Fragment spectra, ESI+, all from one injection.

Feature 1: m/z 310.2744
1. 62.061 8
2. 67.055 18 C5H7+
3. 69.070 11 C5H9+
4. 71.086 11 C5H11+
5. 81.070 21 C6H9+
6. 83.086 9 C6H11+
7. 85.101 9 C6H13+
8. 93.070 13 C7H9+
9. 95.086 26 C7H11+
10. 97.101 8 C7H13+
11. 107.086 11 C8H11+
12. 109.101 15 C8H13+
13. 110.060 9
14. 121.101 15
15. 135.117 9 C10H15+
16. 277.217 14
17. 292.264 100 C19H34NO+
18. 293.267 20
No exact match. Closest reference: rosiptor, C=C1CCC2C(CN)C(C3(C)CCC(O)CC3CO)CCC12C ([M+H]+ 322.2741), shifted by -12.0000 (-C). So [M+H]+ of C19H35NO2. The link is tentative. Elutes at 5.8 min.

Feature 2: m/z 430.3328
1. 55.055 2
2. 57.070 4
3. 67.055 2
4. 69.070 8 C5H9+
5. 81.070 6 C6H9+
6. 83.086 4
7. 95.086 5 C7H11+
8. 97.101 3
9. 109.101 3
10. 119.086 4 C9H11+
11. 120.081 100 C8H10N+
12. 121.084 8
13. 131.049 3
14. 151.076 5 C9H11O2+
15. 165.091 3
16. 166.086 75 C9H12NO2+
17. 167.070 10 C9H11O3+
18. 167.090 7
Likely formula C27H43NO3 ([M+H]+, ion C27H44NO3+). Likely class: Carboxylic acids and derivatives. Estimated probability 0.96. Elutes at 6.8 min.

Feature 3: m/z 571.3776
1. 59.050 3
2. 69.070 4 C5H9+
3. 81.070 4 C6H9+
4. 83.086 4 C6H11+
5. 89.060 4
6. 95.086 8 C7H11+
7. 109.101 5 C8H13+
8. 126.022 76 C2H8NO3S+
9. 146.982 4
10. 151.076 100 C9H11O2+
11. 152.079 9
12. 161.096 5 C11H13O+
13. 175.112 13 C12H15O+
14. 177.091 5 C11H13O2+
15. 189.128 12 C13H17O+
16. 191.107 22 C12H15O2+
17. 205.123 5 C13H17O2+
18. 416.283 4 C22H42NO4S+
Likely formula C30H51NO6S ([M+NH4]+, ion C30H55N2O6S+). Likely class: Prenol lipids. Estimated probability 0.96. Elutes at 5.6 min.
Candidates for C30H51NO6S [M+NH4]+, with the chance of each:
  Cc1c(O)cc2c(c1C)OC(C)(CCCC(C)CCCC(C)CCCC(C)C(=O)NCCS(=O)(=O)O)CC2 (in silico): 20%
  none of these: 80%

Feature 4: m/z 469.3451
1. 89.060 5
2. 90.977 2
3. 130.065 6 C9H8N+
4. 132.081 3
5. 133.086 3
6. 144.081 2
7. 146.060 15 C9H8NO+
8. 155.011 2
9. 159.092 40 C10H11N2+
10. 160.095 5
11. 170.060 2
12. 187.087 2
13. 188.071 100 C11H10NO2+
14. 189.074 13
15. 205.097 33 C11H13N2O2+
16. 206.101 3
17. 283.176 3
18. 423.337 2
Ion formula C29H45N2O3+; adduct and structure open. Estimated probability 1.00. Elutes at 6.6 min.

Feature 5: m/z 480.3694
1. 81.070 10 C6H9+
2. 89.060 42
3. 95.086 9 C7H11+
4. 107.086 7 C8H11+
5. 109.101 9 C8H13+
6. 133.086 25
7. 135.117 11 C10H15+
8. 149.133 8 C11H17+
9. 161.133 8 C12H17+
10. 165.091 9
11. 195.138 7 C12H19O2+
12. 215.180 9 C16H23+
13. 221.154 8 C14H21O2+
14. 247.170 7 C16H23O2+
15. 283.175 19
16. 339.269 10
17. 357.279 100
18. 358.283 26
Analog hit: ChenoDeoxyCholic acid | CC(CCC(=O)O)C1CCC2C3C(O)CC4CC(O)CCC4(C)C3CCC12C | [M+NH4]+ | delta +70.0419 | +C4H6O. Formula C28H46O5, [M+NH4]+. The formula is firmer than the structure. Elutes at 6.1 min.

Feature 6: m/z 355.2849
1. 55.055 32 C4H7+
2. 57.070 41 C4H9+
3. 67.055 51 C5H7+
4. 69.070 57 C5H9+
5. 71.086 40 C5H11+
6. 81.070 99 C6H9+
7. 83.086 52 C6H11+
8. 93.070 27 C7H9+
9. 95.086 100 C7H11+
10. 97.101 39 C7H13+
11. 109.101 64 C8H13+
12. 121.101 33
13. 123.117 31 C9H15+
14. 133.101 26 C10H13+
15. 135.117 24 C10H15+
16. 245.227 31 C18H29+
17. 263.237 22 C18H31O+
18. 355.284 74 C21H39O4+ (precursor)
Ion formula C21H39O4+; adduct and structure open. Estimated probability 1.00. Elutes at 5.5 min.

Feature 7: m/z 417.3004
1. 67.055 14 C5H7+
2. 69.070 25 C5H9+
3. 81.070 41 C6H9+
4. 83.086 20 C6H11+
5. 86.097 14
6. 95.086 40 C7H11+
7. 107.086 20 C8H11+
8. 109.101 41 C8H13+
9. 119.049 16 C8H7O+
10. 121.101 21
11. 123.044 54 C7H7O2+
12. 123.117 19 C9H15+
13. 137.060 100 C8H9O2+
14. 163.076 17 C10H11O2+
15. 165.091 79 C10H13O2+
16. 166.095 14
17. 175.076 21 C11H11O2+
18. 177.091 17 C11H13O2+
The ion is best explained as C26H41O4+. Elutes at 5.8 min.

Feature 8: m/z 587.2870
1. 59.050 10 C3H7O+
2. 73.029 3
3. 81.070 3
4. 86.097 3
5. 87.044 2
6. 89.060 12
7. 95.086 3
8. 103.075 3
9. 122.060 4
10. 133.086 4
11. 180.102 50 C10H14NO2+
12. 181.105 3
13. 297.124 2
14. 299.139 100 C17H19N2O3+
15. 300.143 16
16. 301.155 25 C17H21N2O3+
17. 302.158 4
18. 464.218 4
Likely formula C33H38N4O6 ([M+H]+, ion C33H39N4O6+). Likely class: Tetrapyrroles and derivatives. Estimated probability 0.96. Elutes at 5.7 min.
Candidates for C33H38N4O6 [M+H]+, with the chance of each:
  C=CC1=C(C)C(=Cc2[nH]c(Cc3[nH]c(CC4NC(=O)C(C)=C4C=C)c(C)c3CCC(=O)O)c(CCC(=O)O)c2C)NC1=O: 44%
  none of these: 56%

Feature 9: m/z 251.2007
1. 67.055 37 C5H7+
2. 81.070 100 C6H9+
3. 93.070 15 C7H9+
4. 95.086 93 C7H11+
5. 107.086 12 C8H11+
6. 109.101 58 C8H13+
7. 119.086 12 C9H11+
8. 121.101 22
9. 123.117 16 C9H15+
10. 131.086 9 C10H11+
11. 133.102 8 C10H13+
12. 135.117 25 C10H15+
13. 137.096 10 C9H13O+
14. 145.101 16
15. 159.117 9
16. 201.164 30 C15H21+
17. 219.175 13 C15H23O+
18. 251.201 18 C16H27O2+ (precursor)
Ion formula C16H27O2+; adduct and structure open. Estimated probability 1.00. Elutes at 6.2 min.

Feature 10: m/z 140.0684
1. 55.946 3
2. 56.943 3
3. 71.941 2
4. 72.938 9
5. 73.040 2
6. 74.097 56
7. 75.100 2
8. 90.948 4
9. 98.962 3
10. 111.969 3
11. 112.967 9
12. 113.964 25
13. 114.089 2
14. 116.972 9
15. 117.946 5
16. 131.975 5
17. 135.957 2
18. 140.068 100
Not annotated. Elutes at 6.0 min.

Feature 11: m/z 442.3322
1. 67.055 4
2. 69.070 6
3. 81.070 11 C6H9+
4. 93.070 3 C7H9+
5. 95.086 9 C7H11+
6. 107.086 4 C8H11+
7. 109.101 8 C8H13+
8. 120.081 100 C8H10N+
9. 121.084 7
10. 121.101 4
11. 123.117 4 C9H15+
12. 135.117 4
13. 163.075 4 C10H11O2+
14. 164.071 12
15. 165.091 29
16. 180.102 75 C10H14NO2+
17. 181.105 7
18. 205.123 5
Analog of FA 18:2 amide of phenylalanine; mass difference +14.0157, +CH2. So [M+H]+ of C28H43NO3. The scaffold is a hypothesis. Elutes at 6.9 min.

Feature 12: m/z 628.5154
1. 67.055 32 C5H7+
2. 69.070 36 C5H9+
3. 81.070 66 C6H9+
4. 95.086 74 C7H11+
5. 97.101 33 C7H13+
6. 107.086 36 C8H11+
7. 109.101 58 C8H13+
8. 119.086 32 C9H11+
9. 121.101 77
10. 133.101 41 C10H13+
11. 135.117 69 C10H15+
12. 147.117 38 C11H15+
13. 217.195 38 C16H25+
14. 235.206 45 C16H27O+
15. 249.185 42 C16H25O2+
16. 277.217 92 C18H29O2+
17. 285.243 31 C17H33O3+
18. 309.243 100 C19H33O3+
Tentative composition C36H70NO7+. Another ion of the same compound would help confirm this. Estimated probability 0.55. Elutes at 7.4 min.

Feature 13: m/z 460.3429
1. 69.070 12 C5H9+
2. 81.070 23 C6H9+
3. 93.070 11 C7H9+
4. 95.086 25 C7H11+
5. 107.086 16 C8H11+
6. 109.101 19 C8H13+
7. 121.101 16
8. 123.117 11 C9H15+
9. 133.101 9 C10H13+
10. 135.117 13 C10H15+
11. 149.096 10 C10H13O+
12. 151.076 100 C9H11O2+
13. 165.055 37 C9H9O3+
14. 165.091 38 C10H13O2+
15. 167.071 13 C9H11O3+
16. 175.112 9 C12H15O+
17. 191.107 61 C12H15O2+
18. 205.123 22 C13H17O2+
Ion formula C28H46NO4+; adduct and structure open. Likely class: Prenol lipids. Estimated probability 1.00. Elutes at 5.4 min.

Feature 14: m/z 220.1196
1. 95.060 16 C5H7N2+
2. 97.076 17 C5H9N2+
3. 109.076 16 C6H9N2+
4. 110.071 36 C5H8N3+
5. 112.087 30 C5H10N3+
6. 124.087 22 C6H10N3+
7. 136.087 38 C7H10N3+
8. 137.082 66 C6H9N4+
9. 137.095 17 C7H11N3+•
10. 138.103 18 C7H12N3+
11. 151.098 20 C7H11N4+
12. 161.082 39 C8H9N4+
13. 177.114 16
14. 178.109 100 C8H12N5+
15. 179.093 68 C8H11N4O+
16. 179.112 18
17. 202.109 18 C10H12N5+
18. 220.120 26 C10H14N5O+ (precursor)
Tentative composition C10H14N5O+. Estimated probability 0.88. Elutes at 7.9 min.

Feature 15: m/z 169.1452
1. 59.061 53 C2H7N2+
2. 60.045 25
3. 68.050 27 C4H6N+
4. 69.045 41 C3H5N2+
5. 69.070 27 C5H9+
6. 86.097 41 C5H12N+
7. 87.044 31
8. 109.076 32 C6H9N2+
9. 110.097 97 C7H12N+
10. 111.081 39
11. 111.092 27 C6H11N2+
12. 124.087 46 C6H10N3+
13. 125.071 63
14. 126.103 100 C6H12N3+
15. 127.087 59
16. 127.123 58 C7H15N2+
17. 128.144 44
18. 151.087 37
Ion formula C8H17N4+; adduct and structure open. Estimated probability 0.99. Elutes at 8.1 min.

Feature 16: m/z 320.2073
1. 81.034 100 C5H5O+
2. 81.070 11 C6H9+
3. 83.086 48 C6H11+
4. 95.049 33 C6H7O+
5. 111.081 18 C7H11O+
6. 119.086 12 C9H11+
7. 121.101 14
8. 131.086 11 C10H11+
9. 133.101 15 C10H13+
10. 147.117 17 C11H15+
11. 149.097 15 C10H13O+
12. 157.101 25 C12H13+
13. 175.112 31 C12H15O+
14. 179.143 13 C12H19O+
15. 193.123 100 C12H17O2+
16. 194.126 13
17. 211.133 10 C12H19O3+
18. 267.159 48 C15H23O4+
Likely formula C15H26O6 ([M+NH4]+, ion C15H30NO6+). Estimated probability 0.96. Elutes at 6.1 min.

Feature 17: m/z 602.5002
1. 59.050 40 C3H7O+
2. 67.055 32 C5H7+
3. 69.070 25 C5H9+
4. 81.070 69 C6H9+
5. 89.060 37
6. 95.086 79 C7H11+
7. 97.101 28 C7H13+
8. 107.086 22 C8H11+
9. 109.101 52 C8H13+
10. 121.101 46
11. 123.117 27 C9H15+
12. 133.086 22
13. 135.117 27 C10H15+
14. 161.133 23 C12H17+
15. 235.206 21 C16H27O+
16. 261.221 34 C18H29O+
17. 279.232 100 C18H31O2+
18. 297.243 55 C18H33O3+
Ion formula C34H68NO7+; adduct and structure open. Estimated probability 0.94. Elutes at 5.9 min.

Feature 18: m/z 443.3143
1. 69.070 15
2. 81.070 26 C6H9+
3. 93.070 22 C7H9+
4. 95.086 28 C7H11+
5. 107.086 17 C8H11+
6. 109.101 63 C8H13+
7. 119.086 14 C9H11+
8. 121.101 22
9. 123.117 15 C9H15+
10. 133.101 12 C10H13+
11. 135.117 30 C10H15+
12. 147.117 13 C11H15+
13. 149.133 20 C11H17+
14. 151.076 100 C9H11O2+
15. 165.091 21 C10H13O2+
16. 191.107 70 C12H15O2+
17. 203.180 18 C15H23+
18. 205.123 18 C13H17O2+
Level 3: related to the [M+H-2H2O]+ ion of Obeticholic acid, CCC1C(O)C2C3CCC(C(C)CCC(=O)O)C3(C)CCC2C2(C)CCC(O)CC12, with +C2H2O2 (+58.0055 Da). That gives C28H43O4+. The formula is firmer than the structure. Elutes at 6.4 min.

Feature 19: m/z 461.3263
1. 81.070 13 C6H9+
2. 93.070 9 C7H9+
3. 95.086 13 C7H11+
4. 107.086 8 C8H11+
5. 109.101 8 C8H13+
6. 121.101 8
7. 123.117 7 C9H15+
8. 133.101 8 C10H13+
9. 135.117 8 C10H15+
10. 149.096 8 C10H13O+
11. 151.076 100 C9H11O2+
12. 152.079 8
13. 175.112 11 C12H15O+
14. 177.091 7 C11H13O2+
15. 189.128 6 C13H17O+
16. 191.107 39 C12H15O2+
17. 192.110 6
18. 205.123 13 C13H17O2+
Ion formula C28H45O5+; adduct and structure open. Likely class: Prenol lipids. Estimated probability 0.98. Elutes at 5.2 min.

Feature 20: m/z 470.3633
1. 67.055 10 C5H7+
2. 69.070 23 C5H9+
3. 81.070 100 C6H9+
4. 83.086 7 C6H11+
5. 93.070 12 C7H9+
6. 95.086 51 C7H11+
7. 107.086 23 C8H11+
8. 109.101 30 C8H13+
9. 121.101 26
10. 123.117 18 C9H15+
11. 135.117 23 C10H15+
12. 137.133 16 C10H17+
13. 147.117 8 C11H15+
14. 149.133 21 C11H17+
15. 163.149 7 C12H19+
16. 167.070 45 C9H11O3+
17. 177.164 11 C13H21+
18. 233.117 10 C14H17O3+
Ion formula C30H48NO3+; adduct and structure open. Likely class: Prenol lipids. Estimated probability 1.00. Elutes at 7.2 min.

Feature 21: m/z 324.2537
1. 60.045 20 C2H6NO+
2. 62.061 31 C2H8NO+
3. 67.055 24 C5H7+
4. 69.070 6 C5H9+
5. 79.054 6 C6H7+
6. 81.070 23 C6H9+
7. 91.890 5
8. 95.086 13 C7H11+
9. 109.101 10 C8H13+
10. 119.086 5 C9H11+
11. 121.101 6
12. 123.117 5 C9H15+
13. 149.133 4 C11H17+
14. 155.892 5
15. 181.142 4
16. 292.228 16 C18H30NO2+
17. 293.736 4
18. 324.254 100 C19H34NO3+ (precursor)
Ion formula C19H34NO3+; adduct and structure open. Estimated probability 0.99. Elutes at 7.3 min.

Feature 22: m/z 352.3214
1. 62.061 36 C2H8NO+
2. 67.055 6 C5H7+
3. 69.070 5 C5H9+
4. 80.948 6
5. 81.070 15 C6H9+
6. 83.086 5 C6H11+
7. 86.097 5
8. 89.060 7
9. 93.070 6 C7H9+
10. 95.086 16 C7H11+
11. 107.086 6 C8H11+
12. 109.101 10 C8H13+
13. 121.101 6
14. 151.097 7
15. 277.217 6
16. 334.311 24 C22H40NO+
17. 335.295 6 C22H39O2+
18. 352.321 100 C22H42NO2+ (precursor)
[M+H]+ of NAE 20:2, C22H41NO2 (rule-based lipid annotation). Elutes at 6.3 min.

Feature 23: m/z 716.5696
1. 57.034 9 C3H5O+
2. 59.050 60 C3H7O+
3. 60.045 11 C2H6NO+
4. 69.070 7 C5H9+
5. 73.029 7 C3H5O2+
6. 81.070 8 C6H9+
7. 87.044 12 C4H7O2+
8. 89.060 48
9. 95.086 10 C7H11+
10. 101.060 7 C5H9O2+
11. 103.075 12 C5H11O2+
12. 133.086 15
13. 147.102 8 C7H15O3+
14. 177.113 7
15. 252.269 17 C17H34N+
16. 264.269 100 C18H34N+
17. 265.272 17
18. 282.280 11 C18H36NO+
Likely formula C40H77NO9 ([M+H]+, ion C40H78NO9+). Likely class: Sphingolipids. Estimated probability 0.98. Elutes at 8.1 min.

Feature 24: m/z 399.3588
1. 57.070 11 C4H9+
2. 62.061 10 C2H8NO+
3. 69.070 14 C5H9+
4. 71.086 6 C5H11+
5. 75.027 26
6. 81.070 9 C6H9+
7. 95.086 14 C7H11+
8. 97.101 7 C7H13+
9. 104.107 87 C5H14NO+
10. 105.110 7
11. 109.101 12 C8H13+
12. 114.092 12 C6H12NO+
13. 121.101 7
14. 157.134 14 C8H17N2O+
15. 311.295 100 C20H39O2+
16. 312.298 7
17. 381.348 41 C23H45N2O2+
18. 382.352 13
Likely formula C23H46N2O3 ([M+H]+, ion C23H47N2O3+). Likely class: Carboxylic acids and derivatives. Estimated probability 0.81. Elutes at 6.0 min.

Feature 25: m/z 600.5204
1. 69.070 52 C5H9+
2. 81.070 56 C6H9+
3. 83.086 58 C6H11+
4. 93.070 33 C7H9+
5. 95.086 70 C7H11+
6. 97.101 62 C7H13+
7. 107.086 44 C8H11+
8. 109.101 42 C8H13+
9. 119.086 37 C9H11+
10. 121.101 68
11. 133.101 49 C10H13+
12. 135.117 58 C10H15+
13. 147.117 36 C11H15+
14. 161.133 29 C12H17+
15. 217.195 96 C16H25+
16. 235.206 100 C16H27O+
17. 253.216 66 C16H29O2+
18. 285.243 76 C17H33O3+
Likely formula C35H66O6 ([M+NH4]+, ion C35H70NO6+). Estimated probability 0.84. Elutes at 7.2 min.

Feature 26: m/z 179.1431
1. 55.055 15 C4H7+
2. 67.055 46 C5H7+
3. 79.055 38 C6H7+
4. 81.070 61 C6H9+
5. 83.049 29 C5H7O+
6. 83.086 14 C6H11+
7. 91.054 27 C7H7+
8. 93.070 32 C7H9+
9. 95.086 64 C7H11+
10. 97.065 24 C6H9O+
11. 105.070 20 C8H9+
12. 111.969 15
13. 119.086 31 C9H11+
14. 121.101 11
15. 133.101 25 C10H13+
16. 135.117 12 C10H15+
17. 161.133 23 C12H17+
18. 179.143 100 C12H19O+ (precursor)
Ion formula C12H19O+; adduct and structure open. Estimated probability 1.00. Elutes at 6.2 min.

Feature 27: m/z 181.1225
1. 57.070 24 C4H9+
2. 83.049 38 C5H7O+
3. 95.049 7 C6H7O+
4. 97.065 19 C6H9O+
5. 99.055 10
6. 100.051 8
7. 113.964 53
8. 121.101 10
9. 123.080 8 C8H11O+
10. 125.060 100 C7H9O2+
11. 126.063 10
12. 131.974 11
13. 139.098 10
14. 141.959 16
15. 145.102 7 C11H13+
16. 163.112 95 C11H15O+
17. 164.115 12
18. 181.122 39 C11H17O2+ (precursor)
Likely formula C11H16O2 ([M+H]+, ion C11H17O2+). Estimated probability 0.92. Elutes at 7.1 min.
Candidates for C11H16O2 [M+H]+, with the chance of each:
  Dihydroactinidiolide, CC1(C)CCCC2(C)OC(=O)C=C12: 11%
  2,2-dimethyl-5,6,7,8-tetrahydro-3H-chromen-4-one, CC1(C)CC(=O)C2=C(CCCC2)O1: 7%
  5,5-dimethyl-4-prop-2-enylcyclohexane-1,3-dione, C=CCC1C(=O)CC(=O)CC1(C)C: 5%
  2,2-dimethyl-4,5,6,7-tetrahydro-3H-chromen-8-one, CC1(C)CCC2=C(O1)C(=O)CCC2: 3%
  4-acetyl-3,5,5-trimethylcyclohex-2-en-1-one, CC(=O)C1C(C)=CC(=O)CC1(C)C: 3%
  none of these: 71%

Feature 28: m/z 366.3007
1. 62.061 10 C2H8NO+
2. 67.055 9 C5H7+
3. 69.070 9 C5H9+
4. 81.070 8 C6H9+
5. 83.086 5 C6H11+
6. 87.044 9 C4H7O2+
7. 93.070 5 C7H9+
8. 95.086 9 C7H11+
9. 104.071 8 C4H10NO2+
10. 107.086 4 C8H11+
11. 109.101 6 C8H13+
12. 135.117 8 C10H15+
13. 193.123 19 C12H17O2+
14. 306.280 100 C20H36NO+
15. 307.283 19
16. 324.291 5 C20H38NO2+
17. 347.259 16
18. 348.262 12
Ion formula C22H40NO3+; adduct and structure open. Estimated probability 0.99. Elutes at 6.3 min.

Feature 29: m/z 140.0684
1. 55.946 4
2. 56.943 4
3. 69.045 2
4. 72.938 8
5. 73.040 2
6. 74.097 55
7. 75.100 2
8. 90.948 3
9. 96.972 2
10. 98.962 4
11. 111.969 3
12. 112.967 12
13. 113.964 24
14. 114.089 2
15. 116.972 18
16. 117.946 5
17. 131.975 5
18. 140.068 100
Not annotated. Elutes at 6.2 min.

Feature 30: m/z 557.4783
1. 69.070 56 C5H9+
2. 81.070 54 C6H9+
3. 83.086 47 C6H11+
4. 95.086 57 C7H11+
5. 97.101 61 C7H13+
6. 107.086 21 C8H11+
7. 109.101 34 C8H13+
8. 111.117 27 C8H15+
9. 121.101 49
10. 133.101 22 C10H13+
11. 135.117 55 C10H15+
12. 139.112 22 C9H15O+
13. 147.117 28 C11H15+
14. 161.133 27 C12H17+
15. 217.195 94 C16H25+
16. 235.206 100 C16H27O+
17. 253.217 50 C16H29O2+
18. 285.243 56 C17H33O3+
Formula C33H64O6 ([M+H]+), rings plus double bonds: 2. No structure assigned. Elutes at 7.2 min.

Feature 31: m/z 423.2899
1. 81.070 14 C6H9+
2. 89.060 29
3. 93.070 13 C7H9+
4. 95.086 14 C7H11+
5. 107.086 24 C8H11+
6. 109.101 16 C8H13+
7. 119.086 7 C9H11+
8. 121.101 8
9. 133.086 19
10. 133.101 8 C10H13+
11. 135.117 15 C10H15+
12. 147.117 8 C11H15+
13. 151.076 9 C9H11O2+
14. 167.071 100 C9H11O3+
15. 168.074 9
16. 201.164 9 C15H21+
17. 207.102 28 C12H15O3+
18. 239.149 19
Ion formula C28H39O3+; adduct and structure open. Estimated probability 1.00. Elutes at 6.0 min.

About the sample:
Source: Mus musculus
Mass spectrometer: Q Exactive
Run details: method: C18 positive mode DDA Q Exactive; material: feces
Dataset: Maternal Infant Mouse Antibiotics
Accession: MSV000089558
